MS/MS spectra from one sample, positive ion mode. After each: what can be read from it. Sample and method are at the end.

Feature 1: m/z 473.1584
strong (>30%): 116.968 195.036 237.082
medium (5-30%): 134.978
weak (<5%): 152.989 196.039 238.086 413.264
Unknown. Retention time: 1192 s.

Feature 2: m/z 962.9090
strong (>30%): 67.055 [C5H7+] 69.070 [C5H9+] 71.086 [C5H11+] 81.070 [C6H9+] 83.086 [C6H11+] 85.101 [C6H13+] 95.086 [C7H11+] 97.101 [C7H13+] 109.101 [C8H13+] 123.117 [C9H15+] 563.502 577.517 663.625 677.637 689.643 691.658 703.652
medium (5-30%): 93.070 [C7H9+]
Best ion formula, uncertain: C61H120NO6+. Retention time: 1195 s.

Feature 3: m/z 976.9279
strong (>30%): 69.071 [C5H9+] 71.086 [C5H11+] 81.070 [C6H9+] 83.086 [C6H11+] 85.102 [C6H13+] 95.086 [C7H11+] 97.101 [C7H13+] 109.101 [C8H13+] 563.501 577.520 [C37H69O4+] 677.642 689.645 [C45H85O4+] 703.658 705.675 [C46H89O4+]
medium (5-30%): 92.024 121.101 [C9H13+] 691.654 717.668
Lipid: TG 59:1 (C62H118O6, [M+NH4]+). Retention time: 1206 s.

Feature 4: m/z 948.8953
strong (>30%): 67.055 [C5H7+] 69.071 [C5H9+] 71.086 [C5H11+] 81.070 [C6H9+] 83.086 [C6H11+] 85.102 [C6H13+] 95.086 [C7H11+] 97.102 [C7H13+] 109.101 [C8H13+] 549.486 649.611 675.629 [C44H83O4+] 677.644 [C44H85O4+] 689.644 [C45H85O4+]
medium (5-30%): 121.101 [C9H13+] 123.117 [C9H15+] 135.117 [C10H15+] 563.500
triacylglycerol; TG 57:1; C60H114O6; [M+NH4]+. Only the total of carbons and double bonds is known. Retention time: 1189 s.

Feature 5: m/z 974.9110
strong (>30%): 69.071 [C5H9+] 71.086 [C5H11+] 81.070 [C6H9+] 83.086 [C6H11+] 95.086 [C7H11+] 97.101 [C7H13+] 109.102 [C8H13+] 121.101 [C9H13+] 135.117 [C10H15+] 575.504 [C37H67O4+] 675.630 [C44H83O4+] 689.638 703.661 [C46H87O4+]
medium (5-30%): 85.102 [C6H13+] 93.070 [C7H9+] 111.080 [C7H11O+] 123.117 [C9H15+] 677.637
Level 3: TG 59:2 | C62H116O6 | [M+NH4]+. Retention time: 1194 s.

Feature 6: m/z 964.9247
strong (>30%): 71.086 [C5H11+] 81.070 [C6H9+] 83.086 [C6H11+] 85.102 [C6H13+] 95.086 [C7H11+] 109.101 [C8H13+] 551.503 [C35H67O4+] 565.520 [C36H69O4+] 677.644 [C44H85O4+] 691.660 [C45H87O4+] 705.676 [C46H89O4+]
medium (5-30%): 67.055 [C5H7+] 69.070 [C5H9+] 97.101 [C7H13+] 123.117 [C9H15+] 537.486 579.532 663.623
triacylglycerol; TG 58:0; C61H118O6; [M+NH4]+. Sum composition; the individual chains are not resolved. Retention time: 1210 s.

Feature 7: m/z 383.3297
strong (>30%): 383.330 [precursor]
medium (5-30%): 81.070 [C6H9+] 95.086 [C7H11+] 103.076
weak (<5%): 59.050 [C3H7O+] 69.070 [C5H9+] 78.955 87.044 97.101 [C7H13+] 99.093 105.070 [C8H9+] 107.049 [C7H7O+] 107.086 [C8H11+] 109.102 [C8H13+] 167.218 239.001 277.226 355.001
Composition C27H43O+; not identified further. Class: Steroids and steroid derivatives. Estimated probability 0.93. Retention time: 1188 s.
Structure candidates for C27H42O [M+H]+, most likely first: 36% 3,5-cholestadien-7-one, CC(C)CCCC(C)C1CCC2C3C(=O)C=C4C=CCCC4(C)C3CCC12C; 9% CC(C)CCCC(C)C1CCC2C3=CC=C4CC(=O)CCC4(C)C3CCC21C; 8% CC(C)CCCC(C)C1CCC2C3=CC(=O)C45CC4CCC5(C)C3CCC21C; 3% CC(C)CCCC(C)C1CCC2C3=CC(=O)C4CC=CCC4(C)C3CCC21C; 3% CC(C)CCCC(C)C1CCC2C3C(C=O)=C4C=CCCC4(C)C3CCC12C; 41% none of these

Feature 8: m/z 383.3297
strong (>30%): 383.331 [precursor]
medium (5-30%): 81.070 [C6H9+] 83.086 [C6H11+] 87.044 103.076 109.101 [C8H13+] 157.101 [C12H13+]
weak (<5%): 50.989 67.055 [C5H7+] 93.952 95.086 [C7H11+] 107.049 [C7H7O+] 107.086 [C8H11+] 135.116 [C10H15+] 149.133 [C11H17+] 165.923 217.017 240.747
Composition C27H43O+; not identified further. Estimated probability 0.99. Retention time: 1215 s.
Structure candidates for C27H42O [M+H]+, most likely first: 38% 3,5-cholestadien-7-one, CC(C)CCCC(C)C1CCC2C3C(=O)C=C4C=CCCC4(C)C3CCC12C; 13% CC(C)CCCC(C)C1CCC2C3=CC=C4CC(=O)CCC4(C)C3CCC21C; 6% CC(C)CCCC(C)C1CCC2C3C(C=O)=C4C=CCCC4(C)C3CCC12C; 3% CC(C)CCCC(C)C1CCC2C3CC(=O)C4=CC=CCC4(C)C3CCC12C; 40% none of these

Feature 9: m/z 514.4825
strong (>30%): 57.071 [C4H9+] 71.086 [C5H11+] 85.102 [C6H13+] 101.060 [C5H9O2+] 111.044 [C6H7O2+] 129.055 [C6H9O3+] 147.065 [C6H11O4+]
medium (5-30%): 92.022 99.117 [C7H15+] 100.112 101.054 110.060 111.117 [C8H15+] 113.133 [C8H17+] 239.000 297.241 497.455 498.458
Likely formula C31H60O4 ([M+NH4]+, ion C31H64NO4+). Estimated probability 0.98. Retention time: 1215 s.
Structure candidates for C31H60O4 [M+NH4]+, most likely first: 11% 1-O-dodecyl 6-O-tridecyl hexanedioate, CCCCCCCCCCCCCOC(=O)CCCCC(=O)OCCCCCCCCCCCC; 4% CC(C)CCCCCCCCCCOC(=O)CCCCC(=O)OCCCCCCCCCC(C)C (in silico); 85% none of these

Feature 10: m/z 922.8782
strong (>30%): 67.055 [C5H7+] 69.071 [C5H9+] 71.086 [C5H11+] 81.070 [C6H9+] 83.086 [C6H11+] 85.102 [C6H13+] 95.086 [C7H11+] 109.101 [C8H13+] 523.472 [C33H63O4+] 537.490 [C34H65O4+] 649.611 663.625 677.643 [C44H85O4+]
medium (5-30%): 97.101 [C7H13+] 123.117 [C9H15+] 551.501 635.593 650.610 [C41H80NO4+]
Composition C58H116NO6+; not identified further. Class: Glycerolipids. Estimated probability 0.98. Retention time: 1187 s.

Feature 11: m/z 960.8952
strong (>30%): 67.055 [C5H7+] 69.071 [C5H9+] 71.086 [C5H11+] 81.070 [C6H9+] 83.086 [C6H11+] 95.086 [C7H11+] 97.101 [C7H13+] 109.101 [C8H13+] 121.101 [C9H13+] 661.608 689.643
medium (5-30%): 85.102 [C6H13+] 93.070 [C7H9+] 111.081 [C7H11O+] 135.117 [C10H15+] 575.501 663.627 687.621
triacylglycerol; TG 58:2; C61H114O6; [M+NH4]+. Retention time: 1184 s.

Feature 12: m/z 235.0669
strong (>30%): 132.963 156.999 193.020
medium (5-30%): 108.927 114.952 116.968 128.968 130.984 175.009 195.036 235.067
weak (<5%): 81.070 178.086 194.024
No annotation. Retention time: 1213 s.

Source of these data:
Source: Homo sapiens
Instrument: Q-Exactive MS
Study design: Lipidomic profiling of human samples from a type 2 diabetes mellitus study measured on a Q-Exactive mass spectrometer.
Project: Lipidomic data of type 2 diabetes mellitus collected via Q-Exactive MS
Keywords: metabolomics
